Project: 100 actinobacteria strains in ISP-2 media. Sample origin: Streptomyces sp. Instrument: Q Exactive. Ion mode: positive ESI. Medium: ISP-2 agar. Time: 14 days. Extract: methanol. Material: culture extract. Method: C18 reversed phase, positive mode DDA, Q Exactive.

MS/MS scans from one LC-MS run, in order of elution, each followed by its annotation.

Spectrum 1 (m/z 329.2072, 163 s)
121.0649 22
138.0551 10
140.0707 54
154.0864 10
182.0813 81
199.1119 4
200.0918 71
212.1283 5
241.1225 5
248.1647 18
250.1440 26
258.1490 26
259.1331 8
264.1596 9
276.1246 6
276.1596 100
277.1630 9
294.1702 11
C16H29N2O5+; most likely C16H25NO5 as [M+NH4]+. No structure assigned.
Annotated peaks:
- 294.1702 = C16H24NO4+ (loss of H2O + NH3)
- 276.1596 = C16H22NO3+ (loss of 2 H2O + NH3)
- 264.1596 = C15H22NO3+ (loss of CH7NO2)
- 258.1490 = C16H20NO2+ (loss of H9NO3)
- 250.1440 = C14H20NO3+ (loss of C2H9NO2)
- 248.1647 = C15H22NO2+ (loss of CH7NO3)
- 212.1283 = C11H18NO3+
- 200.0918 = C9H14NO4+
- 199.1119 = C14H15O+
- 182.0813 = C9H12NO3+
- 154.0864 = C8H12NO2+
- 140.0707 = C7H10NO2+
- 138.0551 = C7H8NO2+
- 121.0649 = C8H9O+

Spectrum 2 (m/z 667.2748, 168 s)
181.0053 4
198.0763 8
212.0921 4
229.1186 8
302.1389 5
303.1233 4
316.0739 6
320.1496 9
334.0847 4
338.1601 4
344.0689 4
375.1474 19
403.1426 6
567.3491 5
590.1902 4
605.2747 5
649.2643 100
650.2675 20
Unassigned.

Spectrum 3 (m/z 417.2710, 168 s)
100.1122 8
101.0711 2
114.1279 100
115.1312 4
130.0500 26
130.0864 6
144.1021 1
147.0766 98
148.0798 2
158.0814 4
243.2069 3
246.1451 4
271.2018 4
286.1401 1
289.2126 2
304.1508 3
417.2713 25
C19H37N4O6+; most likely C19H36N4O6 as [M+H]+. No structure assigned. Class: Peptidomimetics.
Annotated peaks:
- 417.2713 = C19H37N4O6+ (precursor)
- 246.1451 = C10H20N3O4+
- 147.0766 = C5H11N2O3+
- 130.0864 = C6H12NO2+
- 130.0500 = C5H8NO3+
- 114.1279 = C7H16N+
- 100.1122 = C6H14N+

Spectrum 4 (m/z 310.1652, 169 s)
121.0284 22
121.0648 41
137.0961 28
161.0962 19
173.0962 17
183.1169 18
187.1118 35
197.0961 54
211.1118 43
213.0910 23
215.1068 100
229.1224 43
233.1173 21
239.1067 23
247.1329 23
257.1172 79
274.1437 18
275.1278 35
The ion is C16H24NO5+.
Annotated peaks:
- 275.1278 = C16H19O4+ (loss of H2O + NH3)
- 274.1437 = C16H20NO3+ (loss of 2 H2O)
- 257.1172 = C16H17O3+ (loss of 2 H2O + NH3)
- 247.1329 = C15H19O3+ (loss of CH5NO2)
- 239.1067 = C16H15O2+ (loss of H9NO3)
- 233.1173 = C14H17O3+ (loss of C2H7NO2)
- 229.1224 = C15H17O2+ (loss of CH7NO3)
- 215.1068 = C14H15O2+ (loss of C2H9NO3)
- 213.0910 = C14H13O2+ (loss of C2H11NO3)
- 211.1118 = C15H15O+ (loss of CH9NO4)
- 197.0961 = C14H13O+
- 187.1118 = C13H15O+
- 183.1169 = C14H15+
- 173.0962 = C12H13O+
- 161.0962 = C11H13O+
- 137.0961 = C9H13O+
- 121.0648 = C8H9O+
- 121.0284 = C7H5O2+

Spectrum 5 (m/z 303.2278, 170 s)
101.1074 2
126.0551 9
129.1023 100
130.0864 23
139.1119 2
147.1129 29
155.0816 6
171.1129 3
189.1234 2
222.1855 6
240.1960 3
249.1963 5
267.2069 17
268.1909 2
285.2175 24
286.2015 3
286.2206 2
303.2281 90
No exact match. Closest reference: 3-hydroxynonanoyl 2-aminopentanoic acid, CCCCCCC(O)CC(=O)NC(CCC)C(=O)O ([M+H]+ 274.2013), shifted by +29.0265 (+CH3N). 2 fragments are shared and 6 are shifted. Formula C15H30N2O4, [M+H]+. The link is tentative.
Annotated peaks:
- 303.2281 = C15H31N2O4+ (precursor)
- 285.2175 = C15H29N2O3+ (loss of H2O)
- 267.2069 = C15H27N2O2+ (loss of 2 H2O)
- 147.1129 = C6H15N2O2+
- 139.1119 = C9H15O+
- 130.0864 = C6H12NO2+
- 129.1023 = C6H13N2O+

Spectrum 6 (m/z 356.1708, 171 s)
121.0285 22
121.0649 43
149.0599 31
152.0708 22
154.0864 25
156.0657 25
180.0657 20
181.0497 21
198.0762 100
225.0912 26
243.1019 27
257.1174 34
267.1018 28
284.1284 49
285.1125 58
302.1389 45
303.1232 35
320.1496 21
C17H26NO7+; most likely C17H25NO7 as [M+H]+. No structure assigned.
Annotated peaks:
- 320.1496 = C17H22NO5+ (loss of 2 H2O)
- 303.1232 = C17H19O5+ (loss of 2 H2O + NH3)
- 302.1389 = C17H20NO4+ (loss of 3 H2O)
- 285.1125 = C17H17O4+ (loss of H9NO3)
- 284.1284 = C17H18NO3+ (loss of H8O4)
- 267.1018 = C17H15O3+ (loss of H11NO4)
- 257.1174 = C16H17O3+ (loss of CH9NO4)
- 243.1019 = C15H15O3+
- 225.0912 = C15H13O2+
- 198.0762 = C9H12NO4+
- 181.0497 = C9H9O4+
- 180.0657 = C9H10NO3+
- 156.0657 = C7H10NO3+
- 154.0864 = C8H12NO2+
- 152.0708 = C8H10NO2+
- 149.0599 = C9H9O2+
- 121.0649 = C8H9O+
- 121.0285 = C7H5O2+

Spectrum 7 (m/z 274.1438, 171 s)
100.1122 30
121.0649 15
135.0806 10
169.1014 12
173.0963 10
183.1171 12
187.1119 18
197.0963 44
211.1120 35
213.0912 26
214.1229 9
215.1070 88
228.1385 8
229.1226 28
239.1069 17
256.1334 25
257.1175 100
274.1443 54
The ion is C16H20NO3+. Co-elutes with 4, which gives this ion as a fragment: possibly formed in the source.
Annotated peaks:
- 274.1443 = C16H20NO3+ (precursor)
- 257.1175 = C16H17O3+ (loss of NH3)
- 256.1334 = C16H18NO2+ (loss of H2O)
- 239.1069 = C16H15O2+ (loss of H2O + NH3)
- 229.1226 = C15H17O2+ (loss of CH3NO)
- 228.1385 = C15H18NO+ (loss of CH2O2)
- 215.1070 = C14H15O2+ (loss of C2H5NO)
- 214.1229 = C14H16NO+ (loss of C2H4O2)
- 213.0912 = C14H13O2+ (loss of C2H7NO)
- 211.1120 = C15H15O+ (loss of CH5NO2)
- 197.0963 = C14H13O+ (loss of C2H7NO2)
- 187.1119 = C13H15O+ (loss of C3H5NO2)
- 183.1171 = C14H15+ (loss of C2H5NO3)
- 173.0963 = C12H13O+
- 169.1014 = C13H13+
- 135.0806 = C9H11O+
- 121.0649 = C8H9O+
- 100.1122 = C6H14N+

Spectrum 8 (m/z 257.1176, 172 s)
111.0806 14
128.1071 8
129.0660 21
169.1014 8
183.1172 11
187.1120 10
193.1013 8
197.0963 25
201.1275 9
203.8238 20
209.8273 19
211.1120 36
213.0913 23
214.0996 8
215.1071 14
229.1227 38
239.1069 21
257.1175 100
The ion is C16H17O3+.
Annotated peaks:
- 257.1175 = C16H17O3+ (precursor)
- 239.1069 = C16H15O2+ (loss of H2O)
- 229.1227 = C15H17O2+ (loss of CO)
- 215.1071 = C14H15O2+ (loss of C2H2O)
- 214.0996 = C14H14O2+•
- 213.0913 = C14H13O2+ (loss of C2H4O)
- 211.1120 = C15H15O+ (loss of CH2O2)
- 201.1275 = C14H17O+ (loss of C2O2)
- 197.0963 = C14H13O+ (loss of C2H4O2)
- 193.1013 = C15H13+ (loss of CH2O2 + H2O)
- 187.1120 = C13H15O+ (loss of C3H2O2)
- 183.1172 = C14H15+ (loss of C2H2O3)
- 169.1014 = C13H13+ (loss of C3H4O3)
- 111.0806 = C7H11O+

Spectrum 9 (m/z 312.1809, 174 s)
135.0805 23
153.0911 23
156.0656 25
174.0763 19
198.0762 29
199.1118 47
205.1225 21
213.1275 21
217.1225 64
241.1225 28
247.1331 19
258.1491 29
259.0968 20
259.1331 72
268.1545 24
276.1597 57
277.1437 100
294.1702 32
The ion is C16H26NO5+.
Annotated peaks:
- 294.1702 = C16H24NO4+ (loss of H2O)
- 277.1437 = C16H21O4+ (loss of H2O + NH3)
- 276.1597 = C16H22NO3+ (loss of 2 H2O)
- 268.1545 = C14H22NO4+ (loss of C2H4O)
- 259.1331 = C16H19O3+ (loss of 2 H2O + NH3)
- 258.1491 = C16H20NO2+ (loss of 3 H2O)
- 247.1331 = C15H19O3+ (loss of CH7NO2)
- 241.1225 = C16H17O2+ (loss of H9NO3)
- 217.1225 = C14H17O2+ (loss of C2H9NO3)
- 213.1275 = C15H17O+ (loss of CH9NO4)
- 205.1225 = C13H17O2+
- 199.1118 = C14H15O+
- 198.0762 = C9H12NO4+
- 174.0763 = C7H12NO4+
- 156.0656 = C7H10NO3+
- 153.0911 = C9H13O2+
- 135.0805 = C9H11O+

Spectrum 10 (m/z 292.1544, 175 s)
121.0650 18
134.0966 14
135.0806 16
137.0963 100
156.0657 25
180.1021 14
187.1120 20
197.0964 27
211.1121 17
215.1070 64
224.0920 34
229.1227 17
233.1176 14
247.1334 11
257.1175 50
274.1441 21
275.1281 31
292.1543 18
The ion is C16H22NO4+.
Annotated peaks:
- 292.1543 = C16H22NO4+ (precursor)
- 275.1281 = C16H19O4+ (loss of NH3)
- 274.1441 = C16H20NO3+ (loss of H2O)
- 257.1175 = C16H17O3+ (loss of H2O + NH3)
- 247.1334 = C15H19O3+ (loss of CH3NO)
- 233.1176 = C14H17O3+ (loss of C2H5NO)
- 229.1227 = C15H17O2+ (loss of CH5NO2)
- 224.0920 = C11H14NO4+ (loss of C5H8)
- 215.1070 = C14H15O2+ (loss of C2H7NO2)
- 211.1121 = C15H15O+ (loss of CH7NO3)
- 197.0964 = C14H13O+ (loss of C2H9NO3)
- 187.1120 = C13H15O+
- 180.1021 = C10H14NO2+
- 156.0657 = C7H10NO3+
- 137.0963 = C9H13O+
- 135.0806 = C9H11O+
- 134.0966 = C9H12N+
- 121.0650 = C8H9O+

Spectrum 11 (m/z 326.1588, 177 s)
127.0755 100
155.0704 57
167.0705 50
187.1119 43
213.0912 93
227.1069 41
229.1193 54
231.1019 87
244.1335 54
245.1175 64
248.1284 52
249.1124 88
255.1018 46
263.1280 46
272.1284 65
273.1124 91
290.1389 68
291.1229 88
The ion is C16H24NO6+.
Annotated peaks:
- 291.1229 = C16H19O5+ (loss of H2O + NH3)
- 290.1389 = C16H20NO4+ (loss of 2 H2O)
- 273.1124 = C16H17O4+ (loss of 2 H2O + NH3)
- 272.1284 = C16H18NO3+ (loss of 3 H2O)
- 263.1280 = C15H19O4+ (loss of CH5NO2)
- 255.1018 = C16H15O3+ (loss of H9NO3)
- 249.1124 = C14H17O4+ (loss of C2H7NO2)
- 248.1284 = C14H18NO3+ (loss of C2H6O3)
- 245.1175 = C15H17O3+ (loss of CH7NO3)
- 244.1335 = C15H18NO2+ (loss of CH6O4)
- 231.1019 = C14H15O3+ (loss of C2H9NO3)
- 227.1069 = C15H15O2+ (loss of CH9NO4)
- 213.0912 = C14H13O2+
- 187.1119 = C13H15O+
- 167.0705 = C9H11O3+
- 155.0704 = C8H11O3+
- 127.0755 = C7H11O2+

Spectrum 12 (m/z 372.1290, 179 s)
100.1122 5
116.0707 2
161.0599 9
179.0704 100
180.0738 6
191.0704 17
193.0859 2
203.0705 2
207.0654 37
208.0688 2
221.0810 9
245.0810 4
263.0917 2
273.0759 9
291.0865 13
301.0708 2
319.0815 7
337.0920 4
C16H22NO9+; most likely C16H18O9 as [M+NH4]+. No structure assigned.
Annotated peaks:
- 319.0815 = C16H15O7+ (loss of 2 H2O + NH3)
- 291.0865 = C15H15O6+ (loss of CH7NO3)
- 273.0759 = C15H13O5+ (loss of CH9NO4)
- 245.0810 = C14H13O4+
- 221.0810 = C12H13O4+
- 207.0654 = C11H11O4+
- 191.0704 = C11H11O3+
- 179.0704 = C10H11O3+
- 161.0599 = C10H9O2+

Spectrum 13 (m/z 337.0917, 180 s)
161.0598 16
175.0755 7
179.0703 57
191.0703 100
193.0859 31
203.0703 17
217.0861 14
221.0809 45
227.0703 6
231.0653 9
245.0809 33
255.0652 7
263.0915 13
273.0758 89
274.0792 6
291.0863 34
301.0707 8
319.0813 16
The ion is C16H17O8+.
Annotated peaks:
- 319.0813 = C16H15O7+ (loss of H2O)
- 301.0707 = C16H13O6+ (loss of 2 H2O)
- 291.0863 = C15H15O6+ (loss of CH2O2)
- 273.0758 = C15H13O5+ (loss of CH2O2 + H2O)
- 263.0915 = C14H15O5+ (loss of C2H2O3)
- 255.0652 = C15H11O4+ (loss of CH6O4)
- 245.0809 = C14H13O4+ (loss of C2H4O4)
- 231.0653 = C13H11O4+
- 227.0703 = C14H11O3+
- 221.0809 = C12H13O4+
- 217.0861 = C13H13O3+
- 203.0703 = C12H11O3+
- 193.0859 = C11H13O3+
- 191.0703 = C11H11O3+
- 179.0703 = C10H11O3+
- 175.0755 = C11H11O2+
- 161.0598 = C10H9O2+

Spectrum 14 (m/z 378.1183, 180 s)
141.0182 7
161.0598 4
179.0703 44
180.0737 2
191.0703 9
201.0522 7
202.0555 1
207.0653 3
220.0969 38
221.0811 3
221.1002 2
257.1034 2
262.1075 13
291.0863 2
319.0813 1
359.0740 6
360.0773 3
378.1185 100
The ion is C18H20NO8+. This ion alone may not settle the call.
Annotated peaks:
- 378.1185 = C18H20NO8+ (precursor)
- 291.0863 = C15H15O6+ (loss of C3H5NO2)
- 262.1075 = C14H16NO4+
- 257.1034 = C12H17O6+
- 221.0811 = C12H13O4+
- 220.0969 = C12H14NO3+
- 207.0653 = C11H11O4+
- 191.0703 = C11H11O3+
- 179.0703 = C10H11O3+
- 161.0598 = C10H9O2+
- 141.0182 = C6H5O4+

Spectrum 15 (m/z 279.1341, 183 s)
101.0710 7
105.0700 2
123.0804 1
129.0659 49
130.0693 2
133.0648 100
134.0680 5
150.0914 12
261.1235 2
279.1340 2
The ion is C14H19N2O4+. Class: Carboxylic acids and derivatives.
Annotated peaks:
- 279.1340 = C14H19N2O4+ (precursor)
- 150.0914 = C9H12NO+
- 133.0648 = C9H9O+
- 129.0659 = C5H9N2O2+
- 101.0710 = C4H9N2O+

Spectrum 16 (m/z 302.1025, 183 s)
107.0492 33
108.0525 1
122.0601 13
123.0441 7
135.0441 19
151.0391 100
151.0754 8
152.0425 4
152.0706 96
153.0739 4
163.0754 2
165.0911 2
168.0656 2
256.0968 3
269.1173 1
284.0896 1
C16H16NO5+; most likely C16H15NO5 as [M+H]+. No structure assigned. Class: Carboxylic acids and derivatives.
Annotated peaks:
- 152.0706 = C8H10NO2+
- 151.0754 = C9H11O2+
- 151.0391 = C8H7O3+
- 135.0441 = C8H7O2+
- 123.0441 = C7H7O2+
- 122.0601 = C7H8NO+
- 107.0492 = C7H7O+
Candidates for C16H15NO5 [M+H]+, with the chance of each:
- O=C(Cc1ccc(O)cc1)NC(C(=O)O)c1ccc(O)cc1 (in silico): 0.19
- other: 0.81

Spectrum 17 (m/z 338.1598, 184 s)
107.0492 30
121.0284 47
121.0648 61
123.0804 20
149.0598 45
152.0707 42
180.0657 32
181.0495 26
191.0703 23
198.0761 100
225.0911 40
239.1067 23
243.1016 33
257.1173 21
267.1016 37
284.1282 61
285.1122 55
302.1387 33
The ion is C17H24NO6+.
Annotated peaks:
- 302.1387 = C17H20NO4+ (loss of 2 H2O)
- 285.1122 = C17H17O4+ (loss of 2 H2O + NH3)
- 284.1282 = C17H18NO3+ (loss of 3 H2O)
- 267.1016 = C17H15O3+ (loss of H9NO3)
- 257.1173 = C16H17O3+ (loss of CH7NO3)
- 243.1016 = C15H15O3+ (loss of C2H9NO3)
- 239.1067 = C16H15O2+ (loss of CH9NO4)
- 225.0911 = C15H13O2+
- 198.0761 = C9H12NO4+
- 191.0703 = C11H11O3+
- 181.0495 = C9H9O4+
- 180.0657 = C9H10NO3+
- 152.0707 = C8H10NO2+
- 149.0598 = C9H9O2+
- 123.0804 = C8H11O+
- 121.0648 = C8H9O+
- 121.0284 = C7H5O2+
- 107.0492 = C7H7O+

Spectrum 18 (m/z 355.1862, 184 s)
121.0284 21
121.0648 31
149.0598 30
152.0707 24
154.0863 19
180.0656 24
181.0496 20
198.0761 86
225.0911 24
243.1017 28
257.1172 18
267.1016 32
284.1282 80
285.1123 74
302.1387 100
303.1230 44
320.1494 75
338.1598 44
C17H27N2O6+; most likely C17H23NO6 as [M+NH4]+. No structure assigned.
Annotated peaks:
- 338.1598 = C17H24NO6+ (loss of NH3)
- 320.1494 = C17H22NO5+ (loss of H2O + NH3)
- 302.1387 = C17H20NO4+ (loss of 2 H2O + NH3)
- 284.1282 = C17H18NO3+ (loss of H9NO3)
- 257.1172 = C16H17O3+ (loss of CH10N2O3)
- 243.1017 = C15H15O3+
- 225.0911 = C15H13O2+
- 198.0761 = C9H12NO4+
- 181.0496 = C9H9O4+
- 180.0656 = C9H10NO3+
- 154.0863 = C8H12NO2+
- 152.0707 = C8H10NO2+
- 149.0598 = C9H9O2+
- 121.0648 = C8H9O+
- 121.0284 = C7H5O2+

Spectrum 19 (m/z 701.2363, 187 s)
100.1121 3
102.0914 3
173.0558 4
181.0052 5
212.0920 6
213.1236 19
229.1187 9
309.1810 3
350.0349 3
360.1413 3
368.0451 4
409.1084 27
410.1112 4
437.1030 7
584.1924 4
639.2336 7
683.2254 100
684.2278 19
Not annotated.

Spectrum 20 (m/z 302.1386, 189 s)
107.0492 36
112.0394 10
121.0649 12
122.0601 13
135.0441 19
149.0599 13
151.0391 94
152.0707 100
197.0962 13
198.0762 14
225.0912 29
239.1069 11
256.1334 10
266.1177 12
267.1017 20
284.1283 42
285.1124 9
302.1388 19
The ion is C17H20NO4+.
Annotated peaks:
- 302.1388 = C17H20NO4+ (precursor)
- 285.1124 = C17H17O4+ (loss of NH3)
- 284.1283 = C17H18NO3+ (loss of H2O)
- 267.1017 = C17H15O3+ (loss of H2O + NH3)
- 266.1177 = C17H16NO2+ (loss of 2 H2O)
- 256.1334 = C16H18NO2+ (loss of CH2O2)
- 239.1069 = C16H15O2+ (loss of CH5NO2)
- 225.0912 = C15H13O2+ (loss of C2H7NO2)
- 198.0762 = C9H12NO4+
- 197.0962 = C14H13O+
- 152.0707 = C8H10NO2+
- 151.0391 = C8H7O3+
- 149.0599 = C9H9O2+
- 135.0441 = C8H7O2+
- 122.0601 = C7H8NO+
- 121.0649 = C8H9O+
- 112.0394 = C5H6NO2+
- 107.0492 = C7H7O+

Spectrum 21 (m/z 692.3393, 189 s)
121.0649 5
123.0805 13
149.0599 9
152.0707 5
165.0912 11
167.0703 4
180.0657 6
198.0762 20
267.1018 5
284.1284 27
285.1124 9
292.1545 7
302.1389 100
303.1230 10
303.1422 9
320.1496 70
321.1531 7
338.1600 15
The ion is C34H50N3O12+. This ion alone may not settle the call.
Annotated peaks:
- 338.1600 = C17H24NO6+
- 320.1496 = C17H22NO5+
- 303.1230 = C17H19O5+
- 302.1389 = C17H20NO4+
- 292.1545 = C16H22NO4+
- 285.1124 = C17H17O4+
- 284.1284 = C17H18NO3+
- 267.1018 = C17H15O3+
- 198.0762 = C9H12NO4+
- 180.0657 = C9H10NO3+
- 167.0703 = C9H11O3+
- 165.0912 = C10H13O2+
- 152.0707 = C8H10NO2+
- 149.0599 = C9H9O2+
- 123.0805 = C8H11O+
- 121.0649 = C8H9O+

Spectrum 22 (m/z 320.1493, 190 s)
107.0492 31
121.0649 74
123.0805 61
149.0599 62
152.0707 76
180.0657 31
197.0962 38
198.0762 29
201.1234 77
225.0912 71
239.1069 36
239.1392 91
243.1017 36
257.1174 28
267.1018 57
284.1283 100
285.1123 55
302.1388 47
The ion is C17H22NO5+.
Annotated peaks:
- 302.1388 = C17H20NO4+ (loss of H2O)
- 285.1123 = C17H17O4+ (loss of H2O + NH3)
- 284.1283 = C17H18NO3+ (loss of 2 H2O)
- 267.1018 = C17H15O3+ (loss of 2 H2O + NH3)
- 257.1174 = C16H17O3+ (loss of CH5NO2)
- 243.1017 = C15H15O3+ (loss of C2H7NO2)
- 239.1069 = C16H15O2+ (loss of CH7NO3)
- 225.0912 = C15H13O2+ (loss of C2H9NO3)
- 198.0762 = C9H12NO4+
- 197.0962 = C14H13O+
- 180.0657 = C9H10NO3+
- 152.0707 = C8H10NO2+
- 149.0599 = C9H9O2+
- 123.0805 = C8H11O+
- 121.0649 = C8H9O+
- 107.0492 = C7H7O+

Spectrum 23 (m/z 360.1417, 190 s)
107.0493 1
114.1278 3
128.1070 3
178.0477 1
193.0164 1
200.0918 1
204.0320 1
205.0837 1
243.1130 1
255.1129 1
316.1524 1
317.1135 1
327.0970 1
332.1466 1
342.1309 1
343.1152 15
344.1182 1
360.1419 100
C17H23NNaO6+; most likely C17H23NO6 as [M+Na]+. No structure assigned.
Annotated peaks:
- 360.1419 = C17H23NNaO6+ (precursor)
- 343.1152 = C17H20NaO6+ (loss of NH3)
- 342.1309 = C17H21NNaO5+ (loss of H2O)
- 332.1466 = C16H23NNaO5+ (loss of CO)
- 316.1524 = C16H23NNaO4+ (loss of CO2)
- 200.0918 = C9H14NO4+
- 178.0477 = C7H9NNaO3+
- 128.1070 = C7H14NO+
- 114.1278 = C7H16N+
- 107.0493 = C7H7O+

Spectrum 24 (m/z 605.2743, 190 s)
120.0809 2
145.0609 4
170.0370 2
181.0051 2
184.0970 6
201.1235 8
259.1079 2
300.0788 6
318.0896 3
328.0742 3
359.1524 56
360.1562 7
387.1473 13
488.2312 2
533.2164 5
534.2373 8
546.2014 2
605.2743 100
Not annotated.

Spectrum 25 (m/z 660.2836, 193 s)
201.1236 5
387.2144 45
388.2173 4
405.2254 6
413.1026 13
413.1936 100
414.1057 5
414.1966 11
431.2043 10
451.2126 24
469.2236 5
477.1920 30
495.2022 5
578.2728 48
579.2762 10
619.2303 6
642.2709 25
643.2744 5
Level 4: C32H39F2N5O8 | [M+H]+.
Annotated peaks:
- 642.2709 = C32H38F2N5O7+ (loss of H2O)
- 201.1236 = C9H17N2O3+

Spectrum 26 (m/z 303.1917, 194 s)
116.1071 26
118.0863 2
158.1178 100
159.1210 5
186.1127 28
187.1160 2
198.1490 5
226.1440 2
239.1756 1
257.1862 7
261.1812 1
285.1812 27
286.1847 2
C14H27N2O5+; most likely C14H26N2O5 as [M+H]+. No structure assigned. Class: Carboxylic acids and derivatives.
Annotated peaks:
- 285.1812 = C14H25N2O4+ (loss of H2O)
- 257.1862 = C13H25N2O3+ (loss of CH2O2)
- 198.1490 = C11H20NO2+
- 186.1127 = C9H16NO3+
- 158.1178 = C8H16NO2+
- 116.1071 = C6H14NO+

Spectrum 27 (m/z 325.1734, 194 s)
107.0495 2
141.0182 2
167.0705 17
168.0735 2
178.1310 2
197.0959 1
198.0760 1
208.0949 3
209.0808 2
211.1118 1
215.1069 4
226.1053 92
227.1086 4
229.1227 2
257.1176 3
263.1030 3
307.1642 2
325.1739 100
C14H26N2NaO5+; most likely C14H26N2O5 as [M+Na]+. No structure assigned.
Annotated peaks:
- 325.1739 = C14H26N2NaO5+ (precursor)
- 226.1053 = C9H17NNaO4+ (loss of C5H9NO)
- 167.0705 = C9H11O3+

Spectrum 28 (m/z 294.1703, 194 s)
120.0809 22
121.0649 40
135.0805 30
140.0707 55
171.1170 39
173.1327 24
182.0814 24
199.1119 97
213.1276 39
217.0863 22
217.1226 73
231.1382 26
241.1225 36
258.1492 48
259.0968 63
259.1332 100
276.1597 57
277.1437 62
The ion is C16H24NO4+.
Annotated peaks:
- 277.1437 = C16H21O4+ (loss of NH3)
- 276.1597 = C16H22NO3+ (loss of H2O)
- 259.1332 = C16H19O3+ (loss of H2O + NH3)
- 258.1492 = C16H20NO2+ (loss of 2 H2O)
- 241.1225 = C16H17O2+ (loss of 2 H2O + NH3)
- 231.1382 = C15H19O2+ (loss of CH5NO2)
- 217.1226 = C14H17O2+ (loss of C2H7NO2)
- 217.0863 = C13H13O3+ (loss of C3H11NO)
- 213.1276 = C15H17O+ (loss of CH7NO3)
- 199.1119 = C14H15O+ (loss of C2H9NO3)
- 182.0814 = C9H12NO3+
- 173.1327 = C13H17+
- 171.1170 = C13H15+
- 140.0707 = C7H10NO2+
- 135.0805 = C9H11O+
- 121.0649 = C8H9O+
- 120.0809 = C8H10N+

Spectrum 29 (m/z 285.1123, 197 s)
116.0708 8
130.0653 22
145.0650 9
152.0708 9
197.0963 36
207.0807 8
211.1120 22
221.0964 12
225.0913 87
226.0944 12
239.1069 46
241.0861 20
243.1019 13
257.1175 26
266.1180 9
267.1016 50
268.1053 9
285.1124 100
The ion is C17H17O4+.
Annotated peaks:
- 285.1124 = C17H17O4+ (precursor)
- 267.1016 = C17H15O3+ (loss of H2O)
- 257.1175 = C16H17O3+ (loss of CO)
- 243.1019 = C15H15O3+ (loss of C2H2O)
- 241.0861 = C15H13O3+ (loss of C2H4O)
- 239.1069 = C16H15O2+ (loss of CH2O2)
- 225.0913 = C15H13O2+ (loss of C2H4O2)
- 221.0964 = C16H13O+ (loss of CH2O2 + H2O)
- 211.1120 = C15H15O+ (loss of C2H2O3)
- 207.0807 = C15H11O+ (loss of C2H6O3)
- 197.0963 = C14H13O+ (loss of C3H4O3)
- 145.0650 = C10H9O+
